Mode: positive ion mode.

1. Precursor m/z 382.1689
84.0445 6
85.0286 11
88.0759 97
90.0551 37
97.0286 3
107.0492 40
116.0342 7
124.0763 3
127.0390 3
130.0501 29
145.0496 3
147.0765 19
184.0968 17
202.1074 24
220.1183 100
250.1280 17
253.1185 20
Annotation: Ion formula C13H29NNaO10+; adduct and structure open. This ion alone may not settle the call. Retention time: 0.6 min.
Peaks:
84.0445 C4H6NO+
85.0286 C4H5O2+
88.0759 C4H10NO+
90.0551 C3H8NO2+
107.0492 C7H7O+
116.0342 C4H6NO3+
130.0501 C5H8NO3+
184.0968 C9H14NO3+
202.1074 C9H16NO4+
220.1183 C9H18NO5+
250.1280 C10H20NO6+

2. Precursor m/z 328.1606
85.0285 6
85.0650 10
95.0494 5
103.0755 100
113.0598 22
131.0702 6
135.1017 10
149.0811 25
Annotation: Ion formula C12H26NO9+; adduct and structure open. Retention time: 0.7 min.
Peaks:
85.0285 C4H5O2+
85.0650 C5H9O+
95.0494 C6H7O+
103.0755 C5H11O2+
113.0598 C6H9O2+
131.0702 C6H11O3+
135.1017 C6H15O3+
149.0811 C6H13O4+

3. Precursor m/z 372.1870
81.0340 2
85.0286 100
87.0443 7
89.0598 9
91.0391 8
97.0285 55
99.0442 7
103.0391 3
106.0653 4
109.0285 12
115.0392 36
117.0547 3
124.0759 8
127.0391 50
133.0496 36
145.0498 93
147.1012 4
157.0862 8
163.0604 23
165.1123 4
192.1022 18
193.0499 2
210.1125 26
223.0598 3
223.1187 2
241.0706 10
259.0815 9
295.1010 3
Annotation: Ion formula C14H30NO10+; adduct and structure open. Likely class: Organooxygen compounds. Retention time: 0.6 min.
Peaks:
85.0286 C4H5O2+
87.0443 C4H7O2+
89.0598 C4H9O2+
91.0391 C3H7O3+
97.0285 C5H5O2+
99.0442 C5H7O2+
109.0285 C6H5O2+
115.0392 C5H7O3+
127.0391 C6H7O3+
133.0496 C5H9O4+
145.0498 C6H9O4+
157.0862 C8H13O3+
163.0604 C6H11O5+
192.1022 C11H14NO2+
210.1125 C11H16NO3+
241.0706 C11H13O6+
259.0815 C11H15O7+

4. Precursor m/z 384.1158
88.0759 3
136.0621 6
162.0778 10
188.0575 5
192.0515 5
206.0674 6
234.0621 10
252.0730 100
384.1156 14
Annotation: Putatively S-N6-succinyladenosine (C14H17N5O8, [M+H]+): O=C(O)CC(Nc1ncnc2c1ncn2C1OC(CO)C(O)C1O)C(=O)O. (Nucleosides, nucleotides, and analogues > Purine nucleosides). Retention time: 0.7 min.
Peaks:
136.0621 C5H6N5+ protonated adenine
162.0778 C7H8N5+
188.0575 C8H6N5O+
192.0515 C7H6N5O2+
206.0674 C8H8N5O2+
252.0730 C9H10N5O4+ from *n1cnc2c(NC(CC(=O)O)C(=O)O)ncnc21
384.1156 C14H18N5O8+ (precursor)

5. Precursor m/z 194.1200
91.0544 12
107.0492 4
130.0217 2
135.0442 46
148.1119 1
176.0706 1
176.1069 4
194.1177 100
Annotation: Ion formula C11H16NO2+; adduct and structure open. Retention time: 0.6 min.
Peaks:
91.0544 C7H7+
107.0492 C7H7O+
135.0442 C8H7O2+
176.1069 C11H14NO+
194.1177 C11H16NO2+ (precursor)

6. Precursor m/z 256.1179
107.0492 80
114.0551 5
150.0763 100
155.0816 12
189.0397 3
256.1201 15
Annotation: Ion C12H18NO5+, likely [M+H]+ of C12H17NO5; structure open. Retention time: 0.5 min.
Peaks:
107.0492 C7H7O+
114.0551 C5H8NO2+
150.0763 C5H12NO4+
256.1201 C12H18NO5+ (precursor)

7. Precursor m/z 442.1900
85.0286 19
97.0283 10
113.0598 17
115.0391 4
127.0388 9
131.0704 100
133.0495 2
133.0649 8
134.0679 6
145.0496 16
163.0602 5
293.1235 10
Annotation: Ion C17H32NO12+, likely [M+NH4]+ of C17H28O12; structure open. Retention time: 0.6 min.
Peaks:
85.0286 C4H5O2+
97.0283 C5H5O2+
113.0598 C6H9O2+
115.0391 C5H7O3+
127.0388 C6H7O3+
131.0704 C6H11O3+
133.0649 C9H9O+
145.0496 C6H9O4+
163.0602 C6H11O5+
293.1235 C12H21O8+

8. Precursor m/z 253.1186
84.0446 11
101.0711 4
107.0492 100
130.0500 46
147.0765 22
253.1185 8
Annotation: Ion C12H17N2O4+, likely [M+H]+ of C12H16N2O4; structure open. Retention time: 0.5 min.
Ranked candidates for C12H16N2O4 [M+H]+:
NC(CCC(=O)NCc1ccc(O)cc1)C(=O)O 0.42
NC(CCC(=O)NCc1ccccc1O)C(=O)O 0.07
none of these 0.51
Peaks:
84.0446 C4H6NO+
107.0492 C7H7O+
130.0500 C5H8NO3+
147.0765 C5H11N2O3+
253.1185 C12H17N2O4+ (precursor)

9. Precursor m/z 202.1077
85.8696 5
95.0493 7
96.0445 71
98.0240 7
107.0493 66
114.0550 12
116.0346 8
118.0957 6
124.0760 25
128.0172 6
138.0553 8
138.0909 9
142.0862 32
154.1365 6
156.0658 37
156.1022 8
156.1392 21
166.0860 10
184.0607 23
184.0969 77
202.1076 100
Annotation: Ion formula C9H16NO4+; adduct and structure open. Retention time: 0.6 min.
Peaks:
95.0493 C6H7O+
96.0445 C5H6NO+
98.0240 C4H4NO2+
107.0493 C7H7O+
114.0550 C5H8NO2+
116.0346 C4H6NO3+
124.0760 C7H10NO+
138.0553 C7H8NO2+
138.0909 C8H12NO+
142.0862 C7H12NO2+
156.0658 C7H10NO3+
156.1022 C8H14NO2+
166.0860 C9H12NO2+
184.0969 C9H14NO3+
202.1076 C9H16NO4+ (precursor)

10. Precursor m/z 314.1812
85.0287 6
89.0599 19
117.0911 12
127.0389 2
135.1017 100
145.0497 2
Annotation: Ion C12H28NO8+, likely [M+NH4]+ of C12H24O8; structure open. Likely class: Organooxygen compounds. Retention time: 0.7 min.
Ranked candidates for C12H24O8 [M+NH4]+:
CCOCCOCCOC1OC(CO)C(O)C(O)C1O (in silico) 0.18
none of these 0.82
Peaks:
85.0287 C4H5O2+
89.0599 C4H9O2+
117.0911 C6H13O2+
135.1017 C6H15O3+

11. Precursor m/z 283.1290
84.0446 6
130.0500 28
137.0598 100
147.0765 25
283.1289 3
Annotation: Ion C13H19N2O5+, likely [M+H]+ of C13H18N2O5; structure open. Likely class: Carboxylic acids and derivatives. Retention time: 0.6 min.
Ranked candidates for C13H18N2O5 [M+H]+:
COc1cc(CNC(CCC(N)=O)C(=O)O)ccc1O 0.13
COc1cc(CNC(=O)CCC(N)C(=O)O)ccc1O (in silico) 0.06
none of these 0.81
Peaks:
84.0446 C4H6NO+
130.0500 C5H8NO3+
137.0598 C8H9O2+
147.0765 C5H11N2O3+
283.1289 C13H19N2O5+ (precursor)

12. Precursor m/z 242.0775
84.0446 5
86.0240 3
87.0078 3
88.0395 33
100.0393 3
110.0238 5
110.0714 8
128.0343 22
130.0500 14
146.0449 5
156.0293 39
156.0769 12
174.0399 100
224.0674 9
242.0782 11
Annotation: Ion C9H12N3O5+, likely [M+H]+ of C9H11N3O5; structure open. Likely class: Carboxylic acids and derivatives. Retention time: 0.5 min.
Peaks:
84.0446 C4H6NO+
88.0395 C3H6NO2+
110.0238 C5H4NO2+
110.0714 C5H8N3+
128.0343 C5H6NO3+
130.0500 C5H8NO3+
146.0449 C5H8NO4+
156.0293 C6H6NO4+
156.0769 C6H10N3O2+
174.0399 C6H8NO5+
224.0674 C9H10N3O4+
242.0782 C9H12N3O5+ (precursor)

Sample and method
Organism: Cucumis melo
Mass spectrometer: Q Exactive
Sample metadata: material: root; treatment: Pseudomonas 3610
Dataset: bacterized plants
Tags: Bacterized plants
